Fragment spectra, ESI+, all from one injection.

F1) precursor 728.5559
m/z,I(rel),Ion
95.0852,6,C7H11+
294.3153,12,C20H40N+
337.2737,100,C21H37O3+
339.2890,6,C21H39O3+
392.2921,17,C20H43NO4P+
Call: The ion is C41H79NO7P+. Likely class: Glycerophospholipids. Estimated probability 1.00. RT = 1320 s

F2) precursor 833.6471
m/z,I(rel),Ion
146.9819,12,C2H5NaO4P+
650.5847,100,
651.5887,30,
774.5774,34,C44H82NNaO6P+ (C3H9N lost)
775.5817,11,
Call: C47H91N2NaO6P+; most likely C47H91N2O6P as [M+Na]+. No structure assigned. Estimated probability 1.00. RT = 1325 s

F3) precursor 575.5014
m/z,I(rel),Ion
91.0540,4,C7H7+
93.0697,11,C7H9+
95.0853,72,C7H11+
97.1010,16,C7H13+
105.0698,4,C8H9+
107.0855,10,C8H11+
109.1012,51,C8H13+
111.1168,5,C8H15+
119.0856,6,C9H11+
121.1012,19,C9H13+
123.1169,34,C9H15+
133.1013,9,C10H13+
135.1170,14,C10H15+
137.1326,17,C10H17+
147.1170,9,C11H15+
149.1326,11,C11H17+
151.1482,8,C11H19+
161.1326,9,C12H17+
163.1482,10,C12H19+
165.1638,4,C12H21+
175.1482,8,C13H19+
189.1640,4,C14H21+
239.2371,16,C16H31O+
245.2266,11,C18H29+
263.2372,36,C18H31O+
264.2403,4,
313.2741,10,C19H37O3+
575.5037,100,C37H67O4+ precursor
Call: The ion is C37H67O4+. Estimated probability 0.99. RT = 1328 s

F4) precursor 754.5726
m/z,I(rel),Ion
95.0853,6,C7H11+
294.3155,10,C20H40N+
363.2896,100,C23H39O3+
364.2923,12,
392.2924,19,C20H43NO4P+
Call: The ion is C43H81NO7P+. Estimated probability 1.00. RT = 1332 s

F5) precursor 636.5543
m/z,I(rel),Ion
95.0852,10,C7H11+
97.1011,4,C7H13+
109.1007,6,C8H13+
121.1014,4,C9H13+
123.1168,4,C9H15+
135.1166,8,C10H15+
149.1320,5,C11H17+
245.2257,5,C18H29+
263.2358,7,C18H31O+
265.2530,8,C18H33O+
337.2735,90,C21H37O3+
339.2887,100,C21H39O3+
601.5174,39,C39H69O4+ (H2O + NH3 lost)
Call: diacylglycerol; DG 18:1_18:2; C39H70O5; [M+NH4]+. Chain lengths come from the fragments; sn-positions and double-bond positions are open. RT = 1333 s

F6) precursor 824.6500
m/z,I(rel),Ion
184.0476,5,
184.0731,100,C5H15NO4P+
215.9518,4,
556.1201,4,
692.1180,5,
Call: Lipid: PC O-40:4 (C48H90NO7P, [M+H]+). RT = 1343 s

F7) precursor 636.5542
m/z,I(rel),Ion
92.0579,5,
95.0854,14,C7H11+
97.1006,11,C7H13+
109.1007,11,C8H13+
121.9125,4,
135.1177,9,C10H15+
144.8790,5,
163.1491,7,
175.8634,6,
235.1873,5,
253.1409,5,
262.2662,5,
263.2352,8,
265.2551,5,
265.9511,5,
318.3410,5,
333.7188,6,
337.2737,88,C21H37O3+
339.2885,100,C21H39O3+
347.0191,6,
387.1885,6,
422.6712,6,
426.2250,5,
445.5365,6,
479.4536,6,
525.7120,6,
598.4274,5,
601.5199,36,C39H69O4+ (H2O + NH3 lost)
Call: diacylglycerol; DG 18:1_18:2; C39H70O5; [M+NH4]+. RT = 1346 s

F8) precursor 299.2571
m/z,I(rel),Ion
95.0852,16,C7H11+
97.1008,3,C7H13+
103.0751,3,C5H11O2+ (C13H24O lost)
109.1010,11,C8H13+ (C10H22O3 lost)
111.1166,2,C8H15+ (C10H20O3 lost)
117.0907,1,C6H13O2+ (C12H22O lost)
123.1167,6,C9H15+ (C9H20O3 lost)
125.1322,1,C9H17+ (C9H18O3 lost)
131.1065,1,C7H15O2+ (C11H20O lost)
137.1326,3,C10H17+ (C8H18O3 lost)
151.1480,1,C11H19+ (C7H16O3 lost)
159.1381,1,C9H19O2+ (C9H16O lost)
173.1532,1,C10H21O2+ (C8H14O lost)
207.2103,1,C15H27+ (C3H8O3 lost)
225.2214,6,C15H29O+ (C3H6O2 lost)
243.2318,17,C15H31O2+ (C3H4O lost)
299.2580,100,C18H35O3+ precursor
Call: The ion is C18H35O3+. Estimated probability 0.99. RT = 1351 s

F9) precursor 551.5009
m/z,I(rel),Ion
95.0853,92,C7H11+
97.1009,27,C7H13+
109.1011,68,C8H13+
111.1167,12,C8H15+
123.1168,37,C9H15+
125.1325,5,C9H17+
137.1325,17,C10H17+
151.1482,7,C11H19+
165.1637,4,C12H21+
221.2265,6,C16H29+
239.2370,32,C16H31O+
551.5033,100,C35H67O4+ precursor
Call: The ion is C35H67O4+. Likely class: Glycerolipids. Estimated probability 1.00. RT = 1381 s

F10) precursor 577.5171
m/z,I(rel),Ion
93.0696,4,C7H9+
95.0853,38,C7H11+
97.1009,17,C7H13+
107.0855,4,C8H11+
109.1011,27,C8H13+
111.0804,2,C7H11O+
111.1167,8,C8H15+
121.1011,16,C9H13+
123.1169,14,C9H15+
125.1325,2,C9H17+
135.1169,16,C10H15+
137.1325,7,C10H17+
139.1117,2,C9H15O+
149.1325,9,C11H17+
151.1481,5,C11H19+
153.1274,2,C10H17O+
163.1482,3,C12H19+
165.1639,5,C12H21+
221.2266,3,C16H29+
239.2370,14,C16H31O+
240.2402,2,
247.2421,9,C18H31+
265.2525,19,C18H33O+
266.2563,3,
577.5187,100,C37H69O4+ precursor
Call: The ion is C37H69O4+. Estimated probability 1.00. RT = 1382 s

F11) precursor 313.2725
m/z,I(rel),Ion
95.0852,14,C7H11+
97.1009,4,C7H13+
103.0751,3,C5H11O2+
109.1010,10,C8H13+
111.1169,1,C8H15+
117.0908,1,C6H13O2+ (C13H24O lost)
121.1012,1,C9H13+ (C10H24O3 lost)
123.1168,5,C9H15+ (C10H22O3 lost)
125.0957,1,C8H13O+ (C11H24O2 lost)
125.1322,1,C9H17+ (C10H20O3 lost)
131.1065,1,C7H15O2+ (C12H22O lost)
137.1325,2,C10H17+ (C9H20O3 lost)
151.1479,1,C11H19+ (C8H18O3 lost)
159.1380,1,C9H19O2+ (C10H18O lost)
165.1639,1,C12H21+ (C7H16O3 lost)
173.1535,1,C10H21O2+ (C9H16O lost)
187.1695,1,C11H23O2+ (C8H14O lost)
221.2259,1,C16H29+ (C3H8O3 lost)
239.2368,5,C16H31O+ (C3H6O2 lost)
257.2475,14,C16H33O2+ (C3H4O lost)
313.2736,100,C19H37O3+ precursor
Call: The ion is C19H37O3+. Likely class: Glycerolipids. Estimated probability 1.00. RT = 1386 s

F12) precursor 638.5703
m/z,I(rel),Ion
109.1009,4,C8H13+
265.2526,7,C18H33O+
283.2631,97,C18H35O2+
311.2942,94,C20H39O2+
339.2892,100,C21H39O3+
603.5349,25,C39H71O4+ (H2O + NH3 lost)
Call: Head-group and chain ions give diacylglycerol: DG 18:1_18:1, C39H72O5, [M+NH4]+. RT = 1388 s

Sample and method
MS platform: LTQ Velos ETD
Method: LC-MS/MS lipidomics positive mode
Run type: pooled QC
Title: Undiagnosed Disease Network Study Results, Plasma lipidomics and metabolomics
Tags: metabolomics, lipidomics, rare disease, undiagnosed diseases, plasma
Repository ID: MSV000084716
